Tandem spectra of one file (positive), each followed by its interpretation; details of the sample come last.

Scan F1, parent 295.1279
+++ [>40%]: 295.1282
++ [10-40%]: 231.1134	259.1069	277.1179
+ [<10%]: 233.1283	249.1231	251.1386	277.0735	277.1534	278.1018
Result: Ion formula C14H19N2O5+; adduct and structure open. tR 2.2 min.
Peak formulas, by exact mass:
  233.1283 C13H17N2O2+ (CH2O3 lost)
  249.1231 C13H17N2O3+ (CH2O2 lost)
  251.1386 C13H19N2O3+ (CO2 lost)
  259.1069 C14H15N2O3+ (2 H2O lost)
  277.1179 C14H17N2O4+ (H2O lost)
  278.1018 C14H16NO5+ (NH3 lost)
  295.1282 C14H19N2O5+ precursor

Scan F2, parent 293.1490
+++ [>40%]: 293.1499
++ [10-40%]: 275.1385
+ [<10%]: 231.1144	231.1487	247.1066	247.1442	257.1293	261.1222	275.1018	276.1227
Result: Ion formula C15H21N2O4+; adduct and structure open. May be an in-source fragment. tR 2.5 min.
Peak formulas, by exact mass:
  231.1487 C14H19N2O+ (CH2O3 lost)
  247.1066 C13H15N2O3+ (C2H6O lost)
  247.1442 C14H19N2O2+ (CH2O2 lost)
  261.1222 C14H17N2O3+ (CH4O lost)
  275.1385 C15H19N2O3+ (H2O lost)
  276.1227 C15H18NO4+ (NH3 lost)
  293.1499 C15H21N2O4+ precursor

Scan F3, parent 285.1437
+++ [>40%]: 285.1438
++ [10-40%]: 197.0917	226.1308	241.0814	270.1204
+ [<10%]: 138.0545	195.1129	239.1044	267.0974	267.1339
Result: C13H20N2O5, seen as [M+H]+. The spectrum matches Palythene, CC=CNC1=C(OC)C(=NCC(=O)O)CC(O)(CO)C1 (MSI level 2). The spectrum does not separate it from CCC=NC1=C(OC)C(=NCC(=O)O)CC(O)(CO)C1. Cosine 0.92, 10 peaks. tR 1.4 min.
Peak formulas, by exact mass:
  138.0545 C7H8NO2+
  195.1129 C10H15N2O2+ (C3H6O3 lost)
  197.0917 C9H13N2O3+ (C4H8O2 lost)
  226.1308 C11H18N2O3+•
  241.0814 C10H13N2O5+ (C3H8 lost)
  267.1339 C13H19N2O4+ (H2O lost)
  270.1204 C12H18N2O5+•
  285.1438 C13H21N2O5+ precursor

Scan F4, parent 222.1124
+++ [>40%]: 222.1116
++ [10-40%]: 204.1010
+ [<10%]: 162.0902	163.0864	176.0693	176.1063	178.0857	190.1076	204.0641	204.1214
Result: Ion formula C12H16NO3+; adduct and structure open. tR 0.9 min.
Peak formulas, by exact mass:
  162.0902 C10H12NO+ (C2H4O2 lost)
  176.0693 C10H10NO2+ (C2H6O lost)
  176.1063 C11H14NO+ (CH2O2 lost)
  178.0857 C10H12NO2+ (C2H4O lost)
  204.1010 C12H14NO2+ (H2O lost)
  222.1116 C12H16NO3+ precursor

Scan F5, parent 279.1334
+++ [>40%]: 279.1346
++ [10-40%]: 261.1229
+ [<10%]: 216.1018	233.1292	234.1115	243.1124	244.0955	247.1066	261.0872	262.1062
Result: Ion formula C14H19N2O4+; adduct and structure open. tR 2.3 min.
Peak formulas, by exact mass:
  216.1018 C13H14NO2+ (CH5NO2 lost)
  234.1115 C13H16NO3+ (CH3NO lost)
  243.1124 C14H15N2O2+ (2 H2O lost)
  244.0955 C14H14NO3+ (H2O + NH3 lost)
  247.1066 C13H15N2O3+ (CH4O lost)
  261.1229 C14H17N2O3+ (H2O lost)
  262.1062 C14H16NO4+ (NH3 lost)
  279.1346 C14H19N2O4+ precursor

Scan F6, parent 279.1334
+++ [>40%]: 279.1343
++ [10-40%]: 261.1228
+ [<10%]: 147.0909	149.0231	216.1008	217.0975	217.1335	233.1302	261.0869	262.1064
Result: Ion formula C14H19N2O4+; adduct and structure open. tR 1.7 min.
Peak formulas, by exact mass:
  147.0909 C9H11N2+
  149.0231 C8H5O3+
  216.1008 C13H14NO2+ (CH5NO2 lost)
  217.0975 C12H13N2O2+ (C2H6O2 lost)
  217.1335 C13H17N2O+ (CH2O3 lost)
  261.1228 C14H17N2O3+ (H2O lost)
  262.1064 C14H16NO4+ (NH3 lost)
  279.1343 C14H19N2O4+ precursor

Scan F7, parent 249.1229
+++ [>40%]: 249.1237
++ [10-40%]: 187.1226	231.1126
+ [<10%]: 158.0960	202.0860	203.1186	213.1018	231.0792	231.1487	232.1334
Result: Ion formula C13H17N2O3+; adduct and structure open. tR 1.5 min.
Peak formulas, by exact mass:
  158.0960 C11H12N+ (C2H5NO3 lost)
  187.1226 C12H15N2+ (CH2O3 lost)
  202.0860 C12H12NO2+ (CH5NO lost)
  213.1018 C13H13N2O+ (2 H2O lost)
  231.1126 C13H15N2O2+ (H2O lost)
  249.1237 C13H17N2O3+ precursor

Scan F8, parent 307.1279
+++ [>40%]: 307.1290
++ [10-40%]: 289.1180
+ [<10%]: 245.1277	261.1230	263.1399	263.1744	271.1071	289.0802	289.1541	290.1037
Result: Ion formula C15H19N2O5+; adduct and structure open. tR 1.2 min.
Peak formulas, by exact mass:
  245.1277 C14H17N2O2+ (CH2O3 lost)
  261.1230 C14H17N2O3+ (CH2O2 lost)
  271.1071 C15H15N2O3+ (2 H2O lost)
  289.1180 C15H17N2O4+ (H2O lost)
  307.1290 C15H19N2O5+ precursor

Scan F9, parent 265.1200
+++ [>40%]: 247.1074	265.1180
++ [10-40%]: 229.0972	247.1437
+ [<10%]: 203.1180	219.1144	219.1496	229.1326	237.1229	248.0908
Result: Unassigned. tR 2.8 min.

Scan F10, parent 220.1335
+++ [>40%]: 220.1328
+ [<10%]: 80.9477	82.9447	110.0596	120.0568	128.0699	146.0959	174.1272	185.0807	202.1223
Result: Ion formula C13H18NO2+; adduct and structure open. tR 0.7 min.
Peak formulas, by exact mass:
  110.0596 C6H8NO+
  120.0568 C8H8O+•
  128.0699 C6H10NO2+ (C7H8 lost)
  146.0959 C10H12N+ (C3H6O2 lost)
  174.1272 C12H16N+ (CH2O2 lost)
  202.1223 C13H16NO+ (H2O lost)
  220.1328 C13H18NO2+ precursor

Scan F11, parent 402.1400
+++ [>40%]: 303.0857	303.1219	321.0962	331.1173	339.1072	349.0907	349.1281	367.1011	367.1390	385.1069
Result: C17H24NO10+; most likely C17H20O10 as [M+NH4]+. No structure assigned. tR 2.6 min.
Peak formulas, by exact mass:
  303.0857 C16H15O6+ (CH9NO4 lost)
  321.0962 C16H17O7+ (CH7NO3 lost)
  339.1072 C16H19O8+ (CH5NO2 lost)
  349.0907 C17H17O8+ (2 H2O + NH3 lost)
  367.1011 C17H19O9+ (H2O + NH3 lost)

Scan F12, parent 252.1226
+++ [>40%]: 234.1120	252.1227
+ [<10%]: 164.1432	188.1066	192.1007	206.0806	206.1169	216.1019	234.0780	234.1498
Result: C13H18NO4+; most likely C13H17NO4 as [M+H]+. No structure assigned. tR 2.0 min.
Peak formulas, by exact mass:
  164.1432 C11H18N+ (C2O4 lost)
  188.1066 C12H14NO+ (CH2O2 + H2O lost)
  192.1007 C11H14NO2+ (C2H4O2 lost)
  206.1169 C12H16NO2+ (CH2O2 lost)
  216.1019 C13H14NO2+ (2 H2O lost)
  234.1120 C13H16NO3+ (H2O lost)
  252.1227 C13H18NO4+ precursor

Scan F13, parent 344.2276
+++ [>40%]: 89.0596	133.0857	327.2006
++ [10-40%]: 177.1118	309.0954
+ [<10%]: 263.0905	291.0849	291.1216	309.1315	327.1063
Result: [M+NH4]+ of C14H30O8: heptaethylene glycol, OCCOCCOCCOCCOCCOCCOCCO, or an isomer much like it. tR 2.9 min.
Peak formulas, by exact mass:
  89.0596 C4H9O2+
  177.1118 C8H17O4+
  327.2006 C14H31O8+ (NH3 lost)
Structure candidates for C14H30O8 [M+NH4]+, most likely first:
  heptaethylene glycol, OCCOCCOCCOCCOCCOCCOCCO (0.15)
  other (0.85)

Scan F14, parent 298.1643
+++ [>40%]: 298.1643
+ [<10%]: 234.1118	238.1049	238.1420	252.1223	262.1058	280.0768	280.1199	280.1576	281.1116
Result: Ion formula C15H24NO5+; adduct and structure open. tR 0.9 min.
Peak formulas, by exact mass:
  234.1118 C13H16NO3+ (C2H8O2 lost)
  252.1223 C13H18NO4+ (C2H6O lost)
  298.1643 C15H24NO5+ precursor

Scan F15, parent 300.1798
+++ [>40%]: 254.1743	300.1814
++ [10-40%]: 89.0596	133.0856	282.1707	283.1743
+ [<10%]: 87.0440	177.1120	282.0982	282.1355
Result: Ion formula C15H26NO5+; adduct and structure open. tR 2.2 min.
Peak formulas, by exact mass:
  87.0440 C4H7O2+
  89.0596 C4H9O2+
  177.1120 C8H17O4+
  254.1743 C14H24NO3+ (CH2O2 lost)
  282.1707 C15H24NO4+ (H2O lost)
  300.1814 C15H26NO5+ precursor

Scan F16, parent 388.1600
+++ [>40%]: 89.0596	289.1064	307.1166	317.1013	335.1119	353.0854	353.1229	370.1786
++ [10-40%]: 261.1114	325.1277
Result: C17H26NO9+; most likely C17H22O9 as [M+NH4]+. No structure assigned. tR 3.0 min.
Peak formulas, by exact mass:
  89.0596 C4H9O2+
  261.1114 C15H17O4+
  289.1064 C16H17O5+ (CH9NO4 lost)
  307.1166 C16H19O6+ (CH7NO3 lost)
  317.1013 C17H17O6+ (H9NO3 lost)
  325.1277 C16H21O7+ (CH5NO2 lost)
  335.1119 C17H19O7+ (2 H2O + NH3 lost)
  353.1229 C17H21O8+ (H2O + NH3 lost)

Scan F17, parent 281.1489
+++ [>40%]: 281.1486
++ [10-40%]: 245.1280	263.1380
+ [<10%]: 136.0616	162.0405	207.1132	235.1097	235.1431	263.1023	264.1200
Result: Ion formula C14H21N2O4+; adduct and structure open. tR 2.1 min.
Peak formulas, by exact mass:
  207.1132 C11H15N2O2+ (C3H6O2 lost)
  235.1431 C13H19N2O2+ (CH2O2 lost)
  245.1280 C14H17N2O2+ (2 H2O lost)
  263.1380 C14H19N2O3+ (H2O lost)
  281.1486 C14H21N2O4+ precursor
Structure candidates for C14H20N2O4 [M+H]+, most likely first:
  NCCCC(NC(Cc1ccccc1)C(=O)O)C(=O)O (0.16)
  2,5-bis(propylamino)terephthalic acid, CCCNc1cc(C(=O)O)c(NCCC)cc1C(=O)O (0.09)
  other (0.75)

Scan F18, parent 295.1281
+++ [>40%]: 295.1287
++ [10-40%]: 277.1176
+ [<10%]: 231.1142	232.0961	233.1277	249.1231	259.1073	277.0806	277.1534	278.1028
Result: Ion formula C14H19N2O5+; adduct and structure open. tR 1.5 min.
Peak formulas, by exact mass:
  232.0961 C13H14NO3+ (CH5NO2 lost)
  233.1277 C13H17N2O2+ (CH2O3 lost)
  249.1231 C13H17N2O3+ (CH2O2 lost)
  259.1073 C14H15N2O3+ (2 H2O lost)
  277.1176 C14H17N2O4+ (H2O lost)
  278.1028 C14H16NO5+ (NH3 lost)
  295.1287 C14H19N2O5+ precursor

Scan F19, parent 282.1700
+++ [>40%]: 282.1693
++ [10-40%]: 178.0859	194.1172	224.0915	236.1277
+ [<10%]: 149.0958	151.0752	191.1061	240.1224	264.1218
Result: Ion formula C15H24NO4+; adduct and structure open. tR 1.1 min.
Peak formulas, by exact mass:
  149.0958 C10H13O+
  151.0752 C9H11O2+
  178.0859 C10H12NO2+
  191.1061 C12H15O2+ (C3H9NO2 lost)
  194.1172 C11H16NO2+ (C4H8O2 lost)
  224.0915 C11H14NO4+ (C4H10 lost)
  236.1277 C13H18NO3+ (C2H6O lost)
  240.1224 C12H18NO4+ (C3H6 lost)
  282.1693 C15H24NO4+ precursor

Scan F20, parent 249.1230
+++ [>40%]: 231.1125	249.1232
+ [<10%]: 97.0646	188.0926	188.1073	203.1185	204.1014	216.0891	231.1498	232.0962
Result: C13H17N2O3+; most likely C13H16N2O3 as [M+H]+. No structure assigned. tR 2.9 min.
Peak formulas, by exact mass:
  231.1125 C13H15N2O2+ (H2O lost)
  249.1232 C13H17N2O3+ precursor
Structure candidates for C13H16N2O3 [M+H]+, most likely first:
  CC1=C(N2CC2)C(=O)C(CCO)=C(N2CC2)C1=O (0.07)
  Cc1c(CO)c2c(n1C)C(=O)C=C(N(C)C)C2=O (0.07)
  other (0.86)

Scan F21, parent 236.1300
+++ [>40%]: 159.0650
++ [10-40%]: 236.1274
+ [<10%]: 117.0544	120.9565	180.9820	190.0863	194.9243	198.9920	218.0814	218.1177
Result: Not annotated. tR 0.8 min.

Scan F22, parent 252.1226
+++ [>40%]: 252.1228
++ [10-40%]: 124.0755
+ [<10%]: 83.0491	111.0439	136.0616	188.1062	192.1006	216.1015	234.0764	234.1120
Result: Ion formula C13H18NO4+; adduct and structure open. tR 1.3 min.
Peak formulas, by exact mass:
  83.0491 C5H7O+
  111.0439 C6H7O2+
  124.0755 C7H10NO+
  188.1062 C12H14NO+ (CH2O2 + H2O lost)
  192.1006 C11H14NO2+ (C2H4O2 lost)
  216.1015 C13H14NO2+ (2 H2O lost)
  234.1120 C13H16NO3+ (H2O lost)
  252.1228 C13H18NO4+ precursor

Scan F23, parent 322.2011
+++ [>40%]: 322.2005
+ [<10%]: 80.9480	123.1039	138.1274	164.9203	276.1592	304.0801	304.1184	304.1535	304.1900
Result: Ion formula C18H28NO4+; adduct and structure open. tR 0.7 min.
Peak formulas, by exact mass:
  138.1274 C9H16N+
  276.1592 C16H22NO3+ (C2H6O lost)
  304.1900 C18H26NO3+ (H2O lost)
  322.2005 C18H28NO4+ precursor
Structure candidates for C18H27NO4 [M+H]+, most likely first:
  CC(=O)OC1C(C)CC23C4CCCN2CCC(O)C3C1CC4=O (0.18)
  CC(=O)OC1C(C)CC(O)C23CCCN4CCCC42C(=O)CC13 (0.15)
  CC(=O)OC1CCN2CCCC3C(=O)CC4CC(C)CC32C41O (0.10)
  other (0.57)

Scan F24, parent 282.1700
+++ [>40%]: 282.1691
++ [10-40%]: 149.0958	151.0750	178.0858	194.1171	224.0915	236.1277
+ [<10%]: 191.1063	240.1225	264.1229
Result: Ion formula C15H24NO4+; adduct and structure open. tR 1.5 min.
Peak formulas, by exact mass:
  149.0958 C10H13O+
  151.0750 C9H11O2+
  178.0858 C10H12NO2+
  191.1063 C12H15O2+ (C3H9NO2 lost)
  194.1171 C11H16NO2+ (C4H8O2 lost)
  224.0915 C11H14NO4+ (C4H10 lost)
  236.1277 C13H18NO3+ (C2H6O lost)
  240.1225 C12H18NO4+ (C3H6 lost)
  282.1691 C15H24NO4+ precursor

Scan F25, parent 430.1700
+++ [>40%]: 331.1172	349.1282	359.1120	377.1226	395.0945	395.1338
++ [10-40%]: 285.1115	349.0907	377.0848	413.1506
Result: C19H28NO10+; most likely C19H24O10 as [M+NH4]+. No structure assigned. tR 2.8 min.
Peak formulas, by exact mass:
  285.1115 C17H17O4+
  331.1172 C18H19O6+ (CH9NO4 lost)
  349.0907 C17H17O8+ (C2H11NO2 lost)
  349.1282 C18H21O7+ (CH7NO3 lost)
  359.1120 C19H19O7+ (H9NO3 lost)
  377.1226 C19H21O8+ (2 H2O + NH3 lost)
  395.1338 C19H23O9+ (H2O + NH3 lost)

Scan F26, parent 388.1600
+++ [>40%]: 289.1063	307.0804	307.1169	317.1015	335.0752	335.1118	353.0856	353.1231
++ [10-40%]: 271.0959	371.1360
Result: C17H26NO9+; most likely C17H22O9 as [M+NH4]+. No structure assigned. tR 2.6 min.
Peak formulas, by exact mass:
  271.0959 C16H15O4+
  289.1063 C16H17O5+ (CH9NO4 lost)
  307.0804 C15H15O7+ (C2H11NO2 lost)
  307.1169 C16H19O6+ (CH7NO3 lost)
  317.1015 C17H17O6+ (H9NO3 lost)
  335.1118 C17H19O7+ (2 H2O + NH3 lost)
  353.1231 C17H21O8+ (H2O + NH3 lost)

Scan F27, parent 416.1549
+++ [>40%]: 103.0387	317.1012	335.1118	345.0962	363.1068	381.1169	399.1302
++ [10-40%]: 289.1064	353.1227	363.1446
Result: C18H26NO10+; most likely C18H22O10 as [M+NH4]+. No structure assigned. tR 2.5 min.
Peak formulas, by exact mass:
  103.0387 C4H7O3+
  289.1064 C16H17O5+
  317.1012 C17H17O6+ (CH9NO4 lost)
  335.1118 C17H19O7+ (CH7NO3 lost)
  345.0962 C18H17O7+ (H9NO3 lost)
  353.1227 C17H21O8+ (CH5NO2 lost)
  363.1068 C18H19O8+ (2 H2O + NH3 lost)
  381.1169 C18H21O9+ (H2O + NH3 lost)

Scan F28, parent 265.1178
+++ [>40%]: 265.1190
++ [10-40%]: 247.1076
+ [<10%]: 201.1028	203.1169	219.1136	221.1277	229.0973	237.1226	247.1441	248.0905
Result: Ion formula C13H17N2O4+; adduct and structure open. tR 1.5 min.
Peak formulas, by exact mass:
  201.1028 C12H13N2O+ (CH2O2 + H2O lost)
  203.1169 C12H15N2O+ (CH2O3 lost)
  221.1277 C12H17N2O2+ (CO2 lost)
  229.0973 C13H13N2O2+ (2 H2O lost)
  237.1226 C12H17N2O3+ (CO lost)
  247.1076 C13H15N2O3+ (H2O lost)
  248.0905 C13H14NO4+ (NH3 lost)
  265.1190 C13H17N2O4+ precursor

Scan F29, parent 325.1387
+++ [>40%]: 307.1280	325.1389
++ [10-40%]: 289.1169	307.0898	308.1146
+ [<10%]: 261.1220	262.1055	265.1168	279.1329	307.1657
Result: Ion formula C15H21N2O6+; adduct and structure open. tR 1.8 min.
Peak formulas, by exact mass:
  261.1220 C14H17N2O3+ (CH2O2 + H2O lost)
  265.1168 C13H17N2O4+ (C2H4O2 lost)
  279.1329 C14H19N2O4+ (CH2O2 lost)
  289.1169 C15H17N2O4+ (2 H2O lost)
  307.1280 C15H19N2O5+ (H2O lost)
  325.1389 C15H21N2O6+ precursor

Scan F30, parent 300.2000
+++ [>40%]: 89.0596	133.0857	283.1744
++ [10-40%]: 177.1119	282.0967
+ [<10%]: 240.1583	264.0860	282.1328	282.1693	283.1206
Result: C12H26O7, seen as [M+NH4]+; assigned to Hexaethylene glycol, OCCOCCOCCOCCOCCOCCO. Class: Organooxygen compounds. tR 2.5 min.
Peak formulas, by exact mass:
  89.0596 C4H9O2+
  283.1744 C12H27O7+ (NH3 lost)
Structure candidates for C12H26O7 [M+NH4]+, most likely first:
  Hexaethylene glycol, OCCOCCOCCOCCOCCOCCO (0.92)
  other (0.08)

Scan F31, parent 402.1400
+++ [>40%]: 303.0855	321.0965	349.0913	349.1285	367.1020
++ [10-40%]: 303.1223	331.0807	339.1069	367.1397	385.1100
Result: C17H24NO10+; most likely C17H20O10 as [M+NH4]+. No structure assigned. tR 2.0 min.
Peak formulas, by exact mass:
  303.0855 C16H15O6+ (CH9NO4 lost)
  321.0965 C16H17O7+ (CH7NO3 lost)
  331.0807 C17H15O7+ (H9NO3 lost)
  339.1069 C16H19O8+ (CH5NO2 lost)
  349.0913 C17H17O8+ (2 H2O + NH3 lost)
  367.1020 C17H19O9+ (H2O + NH3 lost)

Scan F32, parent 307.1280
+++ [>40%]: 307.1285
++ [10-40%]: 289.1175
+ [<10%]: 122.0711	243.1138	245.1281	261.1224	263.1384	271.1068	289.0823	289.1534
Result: Ion formula C15H19N2O5+; adduct and structure open. tR 1.7 min.
Peak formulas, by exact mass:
  245.1281 C14H17N2O2+ (CH2O3 lost)
  261.1224 C14H17N2O3+ (CH2O2 lost)
  263.1384 C14H19N2O3+ (CO2 lost)
  271.1068 C15H15N2O3+ (2 H2O lost)
  289.1175 C15H17N2O4+ (H2O lost)
  307.1285 C15H19N2O5+ precursor

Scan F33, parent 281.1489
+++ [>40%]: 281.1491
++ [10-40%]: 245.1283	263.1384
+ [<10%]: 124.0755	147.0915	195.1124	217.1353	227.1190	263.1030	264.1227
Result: Ion formula C14H21N2O4+; adduct and structure open. tR 2.5 min.
Peak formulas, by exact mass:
  124.0755 C7H10NO+
  147.0915 C9H11N2+
  195.1124 C10H15N2O2+ (C4H6O2 lost)
  245.1283 C14H17N2O2+ (2 H2O lost)
  263.1384 C14H19N2O3+ (H2O lost)
  264.1227 C14H18NO4+ (NH3 lost)
  281.1491 C14H21N2O4+ precursor

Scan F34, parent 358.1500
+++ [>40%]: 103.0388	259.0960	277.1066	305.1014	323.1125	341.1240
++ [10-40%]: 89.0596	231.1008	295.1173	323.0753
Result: Ion formula C16H24NO8+; adduct and structure open. tR 2.7 min.
Peak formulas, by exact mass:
  89.0596 C4H9O2+
  103.0388 C4H7O3+
  231.1008 C14H15O3+
  259.0960 C15H15O4+ (CH9NO4 lost)
  277.1066 C15H17O5+ (CH7NO3 lost)
  295.1173 C15H19O6+ (CH5NO2 lost)
  305.1014 C16H17O6+ (2 H2O + NH3 lost)
  323.1125 C16H19O7+ (H2O + NH3 lost)

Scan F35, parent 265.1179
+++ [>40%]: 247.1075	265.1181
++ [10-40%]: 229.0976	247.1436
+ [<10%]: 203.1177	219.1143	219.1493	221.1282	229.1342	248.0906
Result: Ion formula C13H17N2O4+; adduct and structure open. tR 2.3 min.
Peak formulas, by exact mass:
  203.1177 C12H15N2O+ (CH2O3 lost)
  221.1282 C12H17N2O2+ (CO2 lost)
  229.0976 C13H13N2O2+ (2 H2O lost)
  247.1075 C13H15N2O3+ (H2O lost)
  248.0906 C13H14NO4+ (NH3 lost)
  265.1181 C13H17N2O4+ precursor

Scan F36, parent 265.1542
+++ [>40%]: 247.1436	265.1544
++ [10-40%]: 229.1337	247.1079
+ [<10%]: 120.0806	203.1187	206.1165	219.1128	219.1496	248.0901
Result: Ion formula C14H21N2O3+; adduct and structure open. tR 3.0 min.
Peak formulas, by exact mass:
  120.0806 C8H10N+
  206.1165 C12H16NO2+ (C2H5NO lost)
  219.1128 C12H15N2O2+ (C2H6O lost)
  219.1496 C13H19N2O+ (CH2O2 lost)
  229.1337 C14H17N2O+ (2 H2O lost)
  247.1436 C14H19N2O2+ (H2O lost)
  265.1544 C14H21N2O3+ precursor

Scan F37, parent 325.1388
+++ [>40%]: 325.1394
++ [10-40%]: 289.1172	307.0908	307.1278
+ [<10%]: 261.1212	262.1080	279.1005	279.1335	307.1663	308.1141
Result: Ion formula C15H21N2O6+; adduct and structure open. tR 1.4 min.
Peak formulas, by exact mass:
  262.1080 C14H16NO4+ (CH5NO2 lost)
  279.1335 C14H19N2O4+ (CH2O2 lost)
  289.1172 C15H17N2O4+ (2 H2O lost)
  307.1278 C15H19N2O5+ (H2O lost)
  325.1394 C15H21N2O6+ precursor

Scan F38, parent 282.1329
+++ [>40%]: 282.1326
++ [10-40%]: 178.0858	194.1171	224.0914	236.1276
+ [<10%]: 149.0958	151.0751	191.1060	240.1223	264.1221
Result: C14H20NO5+; most likely C14H19NO5 as [M+H]+. No structure assigned. Class: Carboxylic acids and derivatives. tR 2.0 min.
Peak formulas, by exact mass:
  149.0958 C10H13O+
  151.0751 C9H11O2+
  178.0858 C10H12NO2+
  191.1060 C12H15O2+ (C2H5NO3 lost)
  194.1171 C11H16NO2+ (C3H4O3 lost)
  224.0914 C11H14NO4+ (C3H6O lost)
  236.1276 C13H18NO3+ (CH2O2 lost)
  240.1223 C12H18NO4+ (C2H2O lost)
  264.1221 C14H18NO4+ (H2O lost)
  282.1326 C14H20NO5+ precursor
Structure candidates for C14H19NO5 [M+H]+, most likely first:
  CC(=O)C=CC=C(C)C1CNC(C(=O)O)C1CC(=O)O (in silico) (0.22)
  other (0.78)
